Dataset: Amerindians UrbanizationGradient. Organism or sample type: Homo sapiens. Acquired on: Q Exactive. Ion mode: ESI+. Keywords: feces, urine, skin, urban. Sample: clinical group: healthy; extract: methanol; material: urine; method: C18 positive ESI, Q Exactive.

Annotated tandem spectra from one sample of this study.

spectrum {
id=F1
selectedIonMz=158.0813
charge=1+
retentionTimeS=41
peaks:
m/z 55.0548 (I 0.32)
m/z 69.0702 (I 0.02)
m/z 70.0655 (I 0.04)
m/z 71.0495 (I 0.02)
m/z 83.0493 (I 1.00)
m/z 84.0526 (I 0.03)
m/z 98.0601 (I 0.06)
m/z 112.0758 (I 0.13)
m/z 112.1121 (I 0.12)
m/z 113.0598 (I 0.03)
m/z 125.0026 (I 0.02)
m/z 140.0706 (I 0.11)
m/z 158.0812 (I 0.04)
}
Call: Likely formula C7H11NO3 ([M+H]+, ion C7H12NO3+). (p = 0.91).
Candidates for C7H11NO3 [M+H]+, with the chance of each: Tiglylglycine, CC=C(C)C(=O)NCC(=O)O 18%; CC(C)=CC(=O)NCC(=O)O 7%; none of these 75%
Assigned peaks: 158.0812 = precursor; 140.0706 = C7H10NO2+ (H2O lost); 112.0758 = C6H10NO+ (CH2O2 lost); 98.0601 = C5H8NO+ (C2H4O2 lost); 83.0493 = C5H7O+ (C2H5NO2 lost); 55.0548 = C4H7+ (C3H5NO3 lost)

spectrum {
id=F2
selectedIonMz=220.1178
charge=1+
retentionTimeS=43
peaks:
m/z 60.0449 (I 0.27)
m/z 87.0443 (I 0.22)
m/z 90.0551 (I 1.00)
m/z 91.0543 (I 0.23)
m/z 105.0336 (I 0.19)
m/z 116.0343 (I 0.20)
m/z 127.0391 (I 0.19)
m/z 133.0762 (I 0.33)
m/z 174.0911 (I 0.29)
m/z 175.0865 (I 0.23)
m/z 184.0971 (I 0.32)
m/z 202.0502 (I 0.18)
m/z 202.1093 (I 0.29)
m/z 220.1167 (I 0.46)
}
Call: The ion is C9H18NO5+. (p = 1.00).
Candidates for C9H17NO5 [M+H]+, with the chance of each: pantothenic acid, CC(C)(CO)C(O)C(=O)NCCC(=O)O 30%; COC(=O)CNC(=O)C(O)C(C)(C)CO 3%; none of these 67%
Assigned peaks: 220.1167 = precursor; 184.0971 = C9H14NO3+ (2 H2O lost); 127.0391 = C6H7O3+ (C3H11NO2 lost); 116.0343 = C4H6NO3+ (C5H12O2 lost); 105.0336 = C7H5O+ (C2H13NO4 lost); 91.0543 = C7H7+ (C2H11NO5 lost); 90.0551 = C3H8NO2+ (C6H10O3 lost); 87.0443 = C4H7O2+ (C5H11NO3 lost); 60.0449 = C2H6NO+ (C7H12O4 lost)

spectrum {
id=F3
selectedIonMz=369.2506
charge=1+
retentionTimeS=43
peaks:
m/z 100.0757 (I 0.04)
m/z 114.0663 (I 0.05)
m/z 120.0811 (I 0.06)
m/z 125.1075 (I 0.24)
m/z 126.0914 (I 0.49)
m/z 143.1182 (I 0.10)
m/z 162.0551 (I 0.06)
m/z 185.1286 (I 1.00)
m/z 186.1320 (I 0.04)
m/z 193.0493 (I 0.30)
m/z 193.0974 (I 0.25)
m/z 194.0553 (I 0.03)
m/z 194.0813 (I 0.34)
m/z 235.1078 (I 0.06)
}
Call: The ion is C18H33N4O4+. (p = 0.95).
Assigned peaks: 194.0813 = C10H12NO3+ (C8H21N3O lost); 193.0974 = C10H13N2O2+ (C8H20N2O2 lost); 193.0493 = C10H9O4+ (C8H24N4 lost); 185.1286 = C9H17N2O2+ (C9H16N2O2 lost); 162.0551 = C9H8NO2+; 143.1182 = C7H15N2O+; 126.0914 = C7H12NO+; 125.1075 = C7H13N2+; 120.0811 = C8H10N+; 114.0663 = C4H8N3O+; 100.0757 = C5H10NO+

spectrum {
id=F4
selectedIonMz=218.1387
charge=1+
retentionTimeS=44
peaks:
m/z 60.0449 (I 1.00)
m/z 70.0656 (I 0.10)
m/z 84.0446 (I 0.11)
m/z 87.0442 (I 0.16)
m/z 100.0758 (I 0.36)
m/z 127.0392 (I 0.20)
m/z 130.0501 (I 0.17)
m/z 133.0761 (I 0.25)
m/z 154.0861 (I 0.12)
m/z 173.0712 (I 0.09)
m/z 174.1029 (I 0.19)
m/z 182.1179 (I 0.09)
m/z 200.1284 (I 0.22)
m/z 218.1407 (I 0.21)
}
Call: The ion is C10H20NO4+. (p = 1.00).
Assigned peaks: 218.1407 = precursor; 200.1284 = C10H18NO3+ (H2O lost); 182.1179 = C10H16NO2+ (2 H2O lost); 154.0861 = C8H12NO2+ (C2H8O2 lost); 130.0501 = C5H8NO3+ (C5H12O lost); 100.0758 = C5H10NO+ (C5H10O3 lost); 87.0442 = C4H7O2+ (C6H13NO2 lost); 84.0446 = C4H6NO+ (C6H14O3 lost); 70.0656 = C4H8N+ (C6H12O4 lost); 60.0449 = C2H6NO+ (C8H14O3 lost)

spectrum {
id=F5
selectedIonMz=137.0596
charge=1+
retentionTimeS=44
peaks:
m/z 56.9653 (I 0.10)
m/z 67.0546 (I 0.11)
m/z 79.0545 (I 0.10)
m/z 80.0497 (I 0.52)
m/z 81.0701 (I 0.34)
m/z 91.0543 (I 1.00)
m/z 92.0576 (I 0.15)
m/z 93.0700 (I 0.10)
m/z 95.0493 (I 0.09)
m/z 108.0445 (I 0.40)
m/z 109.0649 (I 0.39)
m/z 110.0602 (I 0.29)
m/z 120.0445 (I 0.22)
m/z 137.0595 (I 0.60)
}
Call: The ion is C8H9O2+. Possibly formed in the source. (p = 1.00).
Assigned peaks: 137.0595 = precursor; 109.0649 = C7H9O+ (CO lost); 95.0493 = C6H7O+ (C2H2O lost); 93.0700 = C7H9+ (CO2 lost); 91.0543 = C7H7+ (CH2O2 lost); 81.0701 = C6H9+ (C2O2 lost); 79.0545 = C6H7+ (C2H2O2 lost); 67.0546 = C5H7+ (C3H2O2 lost)

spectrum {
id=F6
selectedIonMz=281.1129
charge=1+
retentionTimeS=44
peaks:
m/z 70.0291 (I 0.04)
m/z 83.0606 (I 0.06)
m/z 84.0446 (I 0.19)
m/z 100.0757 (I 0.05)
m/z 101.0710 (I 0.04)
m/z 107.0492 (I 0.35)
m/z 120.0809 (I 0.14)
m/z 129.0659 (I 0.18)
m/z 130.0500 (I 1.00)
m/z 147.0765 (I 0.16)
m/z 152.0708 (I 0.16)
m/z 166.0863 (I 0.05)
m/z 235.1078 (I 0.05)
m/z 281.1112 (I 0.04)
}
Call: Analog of FA 9:4 amide of glutamine; mass difference +1.9793, +O -CH2. (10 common, 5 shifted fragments) Likely C13H16N2O5, observed as [M+H]+. The scaffold is a hypothesis.
Assigned peaks: 281.1112 = precursor; 235.1078 = C12H15N2O3+ (CH2O2 lost); 152.0708 = C8H10NO2+ (C5H7NO3 lost); 147.0765 = C5H11N2O3+ (C8H6O2 lost); 130.0500 = C5H8NO3+ (C8H9NO2 lost); 129.0659 = C5H9N2O2+ (C8H8O3 lost); 120.0809 = C8H10N+ (C5H7NO5 lost); 107.0492 = C7H7O+ (C6H10N2O4 lost); 101.0710 = C4H9N2O+ (C9H8O4 lost); 84.0446 = C4H6NO+ (C9H11NO4 lost); 83.0606 = C4H7N2+ (C9H10O5 lost)

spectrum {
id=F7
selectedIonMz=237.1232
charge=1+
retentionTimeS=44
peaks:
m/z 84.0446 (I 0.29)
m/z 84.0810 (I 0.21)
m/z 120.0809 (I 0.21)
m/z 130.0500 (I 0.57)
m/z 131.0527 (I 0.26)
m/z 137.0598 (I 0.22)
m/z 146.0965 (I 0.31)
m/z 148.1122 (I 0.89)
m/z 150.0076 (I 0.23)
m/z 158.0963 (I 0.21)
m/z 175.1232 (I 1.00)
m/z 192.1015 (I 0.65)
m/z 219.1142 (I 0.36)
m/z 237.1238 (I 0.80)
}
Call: Likely formula C12H16N2O3 ([M+H]+, ion C12H17N2O3+). (p = 0.71).
Assigned peaks: 237.1238 = precursor; 192.1015 = C11H14NO2+ (CH3NO lost); 175.1232 = C11H15N2+ (CH2O3 lost); 158.0963 = C11H12N+ (CH5NO3 lost); 148.1122 = C10H14N+ (C2H3NO3 lost); 146.0965 = C10H12N+ (C2H5NO3 lost); 137.0598 = C8H9O2+ (C4H8N2O lost); 130.0500 = C5H8NO3+ (C7H9N lost); 120.0809 = C8H10N+ (C4H7NO3 lost); 84.0810 = C5H10N+ (C7H7NO3 lost); 84.0446 = C4H6NO+ (C8H11NO2 lost)

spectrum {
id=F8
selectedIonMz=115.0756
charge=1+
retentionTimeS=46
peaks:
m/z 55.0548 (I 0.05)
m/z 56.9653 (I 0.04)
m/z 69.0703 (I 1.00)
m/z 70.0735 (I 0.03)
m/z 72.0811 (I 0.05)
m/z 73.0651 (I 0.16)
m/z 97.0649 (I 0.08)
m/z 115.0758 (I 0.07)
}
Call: Likely formula C6H10O2 ([M+H]+, ion C6H11O2+). (p = 0.98).
Candidates for C6H10O2 [M+H]+, with the chance of each: Caprolactone, O=C1CCCCCO1 27%; 5-Hexanolide, CC1CCCC(=O)O1 5%; Gamma-Caprolactone, CCC1CCC(=O)O1 4%; none of these 64%
Assigned peaks: 115.0758 = precursor; 97.0649 = C6H9O+ (H2O lost); 73.0651 = C4H9O+ (C2H2O lost); 69.0703 = C5H9+ (CH2O2 lost); 55.0548 = C4H7+ (C2H4O2 lost)

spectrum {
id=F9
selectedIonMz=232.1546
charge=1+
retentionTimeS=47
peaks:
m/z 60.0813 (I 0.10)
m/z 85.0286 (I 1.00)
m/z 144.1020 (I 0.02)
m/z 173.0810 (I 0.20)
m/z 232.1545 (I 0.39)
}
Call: acylcarnitine; CAR 4:0; C11H21NO4; [M+H]+.
Assigned peaks: 232.1545 = precursor; 173.0810 = C8H13O4+ (C3H9N lost); 85.0286 = C4H5O2+ (C7H17NO2 lost); 60.0813 = C3H10N+ (C8H12O4 lost)

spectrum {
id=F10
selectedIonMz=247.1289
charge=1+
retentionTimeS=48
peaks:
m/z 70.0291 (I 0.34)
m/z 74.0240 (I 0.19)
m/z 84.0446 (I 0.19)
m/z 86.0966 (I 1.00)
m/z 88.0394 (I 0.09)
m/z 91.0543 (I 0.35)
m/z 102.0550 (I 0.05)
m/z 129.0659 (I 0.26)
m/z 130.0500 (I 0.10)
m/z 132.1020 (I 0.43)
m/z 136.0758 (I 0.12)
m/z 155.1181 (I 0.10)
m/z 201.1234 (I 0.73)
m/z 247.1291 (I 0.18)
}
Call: Likely formula C10H18N2O5 ([M+H]+, ion C10H19N2O5+). (p = 1.00).
Candidates for C10H18N2O5 [M+H]+, with the chance of each: Asp-Ile, CCC(C)C(NC(=O)C(N)CC(=O)O)C(=O)O 7%; beta-Asp-Ile, CCC(C)C(NC(=O)CC(N)C(=O)O)C(=O)O 3%; beta-Aspartylleucine, CC(C)CC(NC(=O)CC(N)C(=O)O)C(=O)O 3%; none of these 87%
Assigned peaks: 247.1291 = precursor; 201.1234 = C9H17N2O3+ (CH2O2 lost); 155.1181 = C8H15N2O+ (C2H4O4 lost); 136.0758 = C8H10NO+ (C2H9NO4 lost); 132.1020 = C6H14NO2+ (C4H5NO3 lost); 130.0500 = C5H8NO3+ (C5H11NO2 lost); 129.0659 = C5H9N2O2+ (C5H10O3 lost); 102.0550 = C4H8NO2+ (C6H11NO3 lost); 91.0543 = C7H7+ (C3H12N2O5 lost); 88.0394 = C3H6NO2+ (C7H13NO3 lost); 86.0966 = C5H12N+ (C5H7NO5 lost); 84.0446 = C4H6NO+ (C6H13NO4 lost); 74.0240 = C2H4NO2+ (C8H15NO3 lost); 70.0291 = C3H4NO+ (C7H15NO4 lost)

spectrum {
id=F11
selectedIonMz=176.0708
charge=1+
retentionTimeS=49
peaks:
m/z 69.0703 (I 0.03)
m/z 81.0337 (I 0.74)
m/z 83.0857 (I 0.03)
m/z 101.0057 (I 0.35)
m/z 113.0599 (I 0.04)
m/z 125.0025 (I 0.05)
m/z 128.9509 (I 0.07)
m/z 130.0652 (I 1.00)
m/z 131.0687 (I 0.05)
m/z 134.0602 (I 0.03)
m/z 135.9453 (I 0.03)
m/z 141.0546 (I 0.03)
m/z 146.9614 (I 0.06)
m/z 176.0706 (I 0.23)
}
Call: Likely formula C10H9NO2 ([M+H]+, ion C10H10NO2+). Class: Indoles and derivatives. (p = 0.98).
Candidates for C10H9NO2 [M+H]+, with the chance of each: Indole-3-acetic acid, O=C(O)Cc1c[nH]c2ccccc12 37%; 1H-indol-3-ylmethyl formate, O=COCc1c[nH]c2ccccc12 4%; none of these 59%
Assigned peaks: 176.0706 = precursor; 130.0652 = C9H8N+ (CH2O2 lost); 81.0337 = C5H5O+ (C5H5NO lost)

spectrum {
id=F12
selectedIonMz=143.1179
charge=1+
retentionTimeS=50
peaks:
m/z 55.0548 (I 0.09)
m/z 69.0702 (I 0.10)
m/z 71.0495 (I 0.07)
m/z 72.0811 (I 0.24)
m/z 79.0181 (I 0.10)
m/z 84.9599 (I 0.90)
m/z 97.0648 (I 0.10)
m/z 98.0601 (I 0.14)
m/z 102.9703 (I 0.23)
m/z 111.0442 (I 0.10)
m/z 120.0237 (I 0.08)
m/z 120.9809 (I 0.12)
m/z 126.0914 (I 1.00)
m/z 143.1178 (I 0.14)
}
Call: The ion is C7H15N2O+. (p = 1.00).
Assigned peaks: 143.1178 = precursor; 126.0914 = C7H12NO+ (NH3 lost); 98.0601 = C5H8NO+ (C2H7N lost); 97.0648 = C6H9O+ (CH6N2 lost); 72.0811 = C4H10N+ (C3H5NO lost); 71.0495 = C4H7O+ (C3H8N2 lost); 69.0702 = C5H9+ (C2H6N2O lost); 55.0548 = C4H7+ (C3H8N2O lost)
